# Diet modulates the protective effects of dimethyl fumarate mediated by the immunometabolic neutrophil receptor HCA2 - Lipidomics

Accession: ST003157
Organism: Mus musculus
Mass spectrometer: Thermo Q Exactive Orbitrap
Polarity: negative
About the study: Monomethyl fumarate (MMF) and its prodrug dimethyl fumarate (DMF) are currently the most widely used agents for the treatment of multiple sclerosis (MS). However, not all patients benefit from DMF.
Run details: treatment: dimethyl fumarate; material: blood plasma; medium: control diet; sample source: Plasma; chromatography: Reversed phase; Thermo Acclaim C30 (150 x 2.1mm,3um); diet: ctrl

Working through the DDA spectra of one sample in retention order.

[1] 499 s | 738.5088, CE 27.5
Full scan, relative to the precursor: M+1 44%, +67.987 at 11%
91.977 -> I=5 / 279.233 -> I=100 C18H31O2-
Annotation: Level 3: PE 18:2_18:2 | C41H74NO8P | [M-H]-. Chain lengths come from the fragments; sn-positions and double-bond positions are open.

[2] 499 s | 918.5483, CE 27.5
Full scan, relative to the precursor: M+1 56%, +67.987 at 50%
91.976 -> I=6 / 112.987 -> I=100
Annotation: Composition C48H82NNaO12P-; not identified further. This ion alone may not settle the call.

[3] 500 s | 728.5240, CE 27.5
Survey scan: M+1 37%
57.970 -> I=4 / 90.971 -> I=5 / 91.978 -> I=13 / 241.217 -> I=31 C15H29O2- / 279.233 -> I=100 C18H31O2- / 325.840 -> I=5 / 409.279 -> I=5 / 508.981 -> I=5 / 567.552 -> I=6
Annotation: Likely formula C40H76NO8P ([M-H]-, ion C40H75NO8P-).
Structure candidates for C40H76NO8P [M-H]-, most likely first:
  PE-NMe2(15:0/18:2(9Z,12Z)), CCCCCC=CCC=CCCCCCCCC(=O)OC(COC(=O)CCCCCCCCCCCCCC)COP(=O)(O)OCCN(C)C 18%
  PE-NMe2(18:2(9Z,12Z)/15:0), CCCCCC=CCC=CCCCCCCCC(=O)OCC(COP(=O)(O)OCCN(C)C)OC(=O)CCCCCCCCCCCCCC 15%
  none of these 67%

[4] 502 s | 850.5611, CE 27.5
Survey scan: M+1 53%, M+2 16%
91.973 -> I=4 / 168.044 -> I=9 C4H11NO4P- / 224.070 -> I=9 C7H15NO5P- / 229.196 -> I=9 C17H25- / 255.233 -> I=100 C16H31O2- / 283.243 -> I=52 C21H31- / 327.233 -> I=94 / 480.309 -> I=16 C23H47NO7P- / 790.535 -> I=7 C45H77NO8P- (loss of C2H4O2)
Annotation: [M+HCOO]- of PC 16:0_22:6, C46H80NO8P (rule-based lipid annotation). Chain lengths come from the fragments; sn-positions and double-bond positions are open.

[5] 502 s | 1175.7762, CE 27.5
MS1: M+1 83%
83.014 -> I=15 C4H3O2- / 91.973 -> I=18 / 205.161 -> I=75 C14H21O- / 259.169 -> I=8 / 277.181 -> I=11 C17H25O3- / 303.109 -> I=12 / 387.791 -> I=6 / 389.236 -> I=5 C23H33O5- / 479.264 -> I=17 / 521.276 -> I=96 / 533.279 -> I=12 / 607.401 -> I=8 / 697.432 -> I=13 / 732.185 -> I=6 / 739.443 -> I=100 / 751.441 -> I=19 C44H63O10- / 915.597 -> I=11 C56H83O10- / 920.895 -> I=6 / 942.477 -> I=6 / 957.612 -> I=87 C58H85O11- / 969.616 -> I=9 C59H85O11- / 1175.774 -> I=62 C73H107O12- precursor
Annotation: Level 3: C73H108O12 | [M-H]- | Antioxidant 1010 or isomer | CC(C)(C)c1cc(CCC(=O)OCC(COC(=O)CCc2cc(C(C)(C)C)c(O)c(C(C)(C)C)c2)(COC(=O)CCc2cc(C(C)(C)C)c(O)c(C(C)(C)C)c2)COC(=O)CCc2cc(C(C)(C)C)c(O)c(C(C)(C)C)c2)cc(C(C)(C)C)c1O

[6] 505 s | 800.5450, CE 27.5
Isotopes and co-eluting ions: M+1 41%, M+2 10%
91.976 -> I=9 / 168.044 -> I=5 C4H11NO4P- / 253.217 -> I=6 C16H29O2- / 255.233 -> I=32 C16H31O2- / 277.187 -> I=5 / 277.217 -> I=100 C18H29O2- / 279.233 -> I=11 C18H31O2- / 480.309 -> I=5 C23H47NO7P- / 740.511 -> I=4
Annotation: Likely formula C42H78NO8P ([M+HCOO]-, ion C43H79NO10P-).

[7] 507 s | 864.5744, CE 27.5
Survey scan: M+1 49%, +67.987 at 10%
91.971 -> I=8 / 91.977 -> I=14 / 168.044 -> I=9 C4H11NO4P- / 178.210 -> I=4 / 224.070 -> I=6 C7H15NO5P- / 229.196 -> I=11 C17H25- / 255.233 -> I=97 C16H31O2- / 283.243 -> I=50 C21H31- / 303.232 -> I=6 C20H31O2- / 327.233 -> I=100 / 462.301 -> I=10 / 464.375 -> I=5 C28H50NO4- / 480.310 -> I=16 / 790.530 -> I=4
Annotation: Likely formula C47H82NO8P ([M+HCOO]-, ion C48H83NO10P-). Class: Glycerophospholipids.

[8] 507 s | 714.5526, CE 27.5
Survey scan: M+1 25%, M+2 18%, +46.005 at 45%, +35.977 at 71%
56.011 -> I=13 / 59.014 -> I=84 C2H3O2- / 71.014 -> I=58 C3H3O2- / 89.025 -> I=100 C3H5O3- / 91.975 -> I=63 / 101.026 -> I=68 C4H5O3- / 113.026 -> I=48 / 119.037 -> I=59 / 128.853 -> I=16 / 534.492 -> I=56 C34H64NO3- / 552.502 -> I=42 C34H66NO4- / 649.996 -> I=19
Annotation: Likely formula C40H77NO9 ([M-H]-, ion C40H76NO9-).

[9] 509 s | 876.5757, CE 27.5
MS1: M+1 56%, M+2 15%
91.977 -> I=8 / 168.044 -> I=10 C4H11NO4P- / 224.070 -> I=5 C7H15NO5P- / 229.196 -> I=8 C17H25- / 281.249 -> I=100 C18H33O2- / 283.243 -> I=47 C21H31- / 327.233 -> I=91 / 506.326 -> I=13 / 816.552 -> I=6 C47H79NO8P- (loss of C2H4O2)
Annotation: phosphatidylcholine; PC 18:1_22:6; C48H82NO8P; [M+HCOO]-. Double-bond positions are not determined.

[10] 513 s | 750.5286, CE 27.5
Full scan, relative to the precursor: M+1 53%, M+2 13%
78.959 -> I=4 O3P- / 91.972 -> I=15 / 91.978 -> I=18 / 168.044 -> I=15 C4H11NO4P- / 169.047 -> I=6 / 227.202 -> I=68 C14H27O2- / 255.233 -> I=100 C16H31O2- / 689.553 -> I=6 / 690.557 -> I=44
Annotation: Likely formula C38H76NO8P ([M+HCOO]-, ion C39H77NO10P-).

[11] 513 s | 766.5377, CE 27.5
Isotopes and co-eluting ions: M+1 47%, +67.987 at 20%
56.059 -> I=9 / 77.109 -> I=8 / 91.974 -> I=40 / 178.151 -> I=10 / 203.911 -> I=11 / 255.234 -> I=14 C16H31O2- / 279.233 -> I=39 C18H31O2- / 283.733 -> I=12 / 303.233 -> I=100 C20H31O2- / 766.543 -> I=15 C43H77NO8P- precursor
Annotation: Likely formula C43H78NO8P ([M-H]-, ion C43H77NO8P-).

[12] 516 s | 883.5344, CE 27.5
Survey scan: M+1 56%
65.940 -> I=17 / 85.078 -> I=18 / 91.974 -> I=85 / 112.987 -> I=100 C4HO4- / 137.858 -> I=22 / 152.999 -> I=22 / 223.001 -> I=22 C6H8O7P- / 237.794 -> I=18 / 241.013 -> I=93 C6H10O8P- / 257.227 -> I=24 C19H29- / 283.265 -> I=90 C18H35O2- / 285.790 -> I=21 / 301.217 -> I=90 C20H29O2- / 463.951 -> I=20 / 467.472 -> I=22 / 559.607 -> I=24 / 581.309 -> I=29 C27H50O11P- / 785.519 -> I=26 / 883.535 -> I=79 C47H80O13P- precursor
Annotation: [M-H]- of PI 18:0_20:5, C47H81O13P (rule-based lipid annotation).

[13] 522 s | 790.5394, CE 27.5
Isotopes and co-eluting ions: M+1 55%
91.973 -> I=10 / 91.979 -> I=7 / 168.044 -> I=13 C4H11NO4P- / 224.070 -> I=9 C7H15NO5P- / 229.197 -> I=7 C17H25- / 253.218 -> I=7 C16H29O2- / 255.233 -> I=100 C16H31O2- / 283.244 -> I=40 C21H31- / 327.233 -> I=53 / 480.309 -> I=9 C23H47NO7P-
Annotation: Likely formula C45H78NO8P ([M-H]-, ion C45H77NO8P-).
Structure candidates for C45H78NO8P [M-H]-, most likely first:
  PE-NMe2(16:0/22:6(4Z,7Z,10Z,13Z,16Z,19Z)), CCC=CCC=CCC=CCC=CCC=CCC=CCCC(=O)OC(COC(=O)CCCCCCCCCCCCCCC)COP(=O)(O)OCCN(C)C 22%
  PE-NMe2(22:6(4Z,7Z,10Z,13Z,16Z,19Z)/16:0), CCC=CCC=CCC=CCC=CCC=CCC=CCCC(=O)OCC(COP(=O)(O)OCCN(C)C)OC(=O)CCCCCCCCCCCCCCC 17%
  none of these 61%

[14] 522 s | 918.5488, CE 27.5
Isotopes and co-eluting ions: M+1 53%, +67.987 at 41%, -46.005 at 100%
91.973 -> I=8 / 112.987 -> I=100 / 722.617 -> I=5 C47H80NO4-
Annotation: Composition C48H82NNaO12P-; not identified further. This ion alone may not settle the call.

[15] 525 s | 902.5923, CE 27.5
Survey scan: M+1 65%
86.910 -> I=10 / 91.976 -> I=80 / 154.077 -> I=8 / 193.922 -> I=9 / 220.899 -> I=9 / 229.197 -> I=12 C17H25- / 283.243 -> I=59 C21H31- / 307.265 -> I=100 C20H35O2- / 327.233 -> I=89 / 417.347 -> I=10 / 432.450 -> I=11 / 532.345 -> I=14 / 641.091 -> I=11 / 731.228 -> I=10 / 842.566 -> I=12
Annotation: [M+HCOO]- of PC 20:2_22:6, C50H84NO8P (rule-based lipid annotation).

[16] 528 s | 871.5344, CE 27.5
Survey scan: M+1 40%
78.959 -> I=5 O3P- / 79.873 -> I=4 / 89.025 -> I=100 C3H5O3- / 90.029 -> I=7 / 91.971 -> I=9 / 91.977 -> I=16 / 99.027 -> I=4 / 112.987 -> I=5 C4HO4- / 139.186 -> I=4 / 152.997 -> I=11 C3H6O5P- / 167.090 -> I=6 / 241.013 -> I=25 C6H10O8P- / 241.033 -> I=5 / 255.233 -> I=7 C16H31O2- / 259.024 -> I=5 / 269.248 -> I=37 C17H33O2- / 303.233 -> I=52 C20H31O2- / 304.239 -> I=6 / 405.241 -> I=11 C20H38O6P- / 567.297 -> I=9 C26H48O11P- / 871.539 -> I=22 C46H80O13P- precursor
Annotation: Lipid: PI 17:0_20:4 (C46H81O13P, [M-H]-).

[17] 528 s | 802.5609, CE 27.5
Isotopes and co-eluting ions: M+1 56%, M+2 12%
168.044 -> I=4 C4H11NO4P- / 253.218 -> I=44 C16H29O2- / 255.233 -> I=14 C16H31O2- / 279.233 -> I=41 C18H31O2- / 281.249 -> I=100 C18H33O2- / 478.297 -> I=5 C23H45NO7P- / 742.538 -> I=8 C41H77NO8P- (loss of C2H4O2)
Annotation: Lipid: PC 16:1_18:1 (C42H80NO8P, [M+HCOO]-).

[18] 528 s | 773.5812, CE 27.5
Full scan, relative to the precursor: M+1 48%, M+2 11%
78.959 -> I=13 O3P- / 91.971 -> I=6 / 91.977 -> I=19 / 168.044 -> I=44 C4H11NO4P- / 255.232 -> I=11 C16H31O2- / 256.237 -> I=5 / 279.232 -> I=24 C18H31O2- / 280.237 -> I=22 / 713.561 -> I=100 C40H78N2O6P- (loss of C2H4O2)
Annotation: SM 36:2;O2, C41H81N2O6P, [M+HCOO]-; sphingomyelin by its class-specific fragments.

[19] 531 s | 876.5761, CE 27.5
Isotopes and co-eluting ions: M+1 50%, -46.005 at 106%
91.976 -> I=69 / 168.045 -> I=12 C4H11NO4P- / 281.249 -> I=100 C18H33O2- / 283.243 -> I=65 C21H31- / 298.801 -> I=8 / 327.233 -> I=85 / 381.409 -> I=8 C26H53O- / 427.691 -> I=9 / 443.293 -> I=8 C24H44O5P- / 480.809 -> I=9
Annotation: Composition C49H83NO10P-; not identified further. Class: Glycerophospholipids.

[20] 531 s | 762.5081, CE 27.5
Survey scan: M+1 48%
59.014 -> I=5 C2H3O2- / 140.013 -> I=13 C2H7NO4P- / 196.039 -> I=10 C5H11NO5P- / 229.196 -> I=9 C17H25- / 255.233 -> I=100 C16H31O2- / 283.243 -> I=38 C21H31- / 327.233 -> I=66 / 452.279 -> I=13
Annotation: PE 16:0_22:6, C43H74NO8P, [M-H]-; phosphatidylethanolamine by its class-specific fragments.
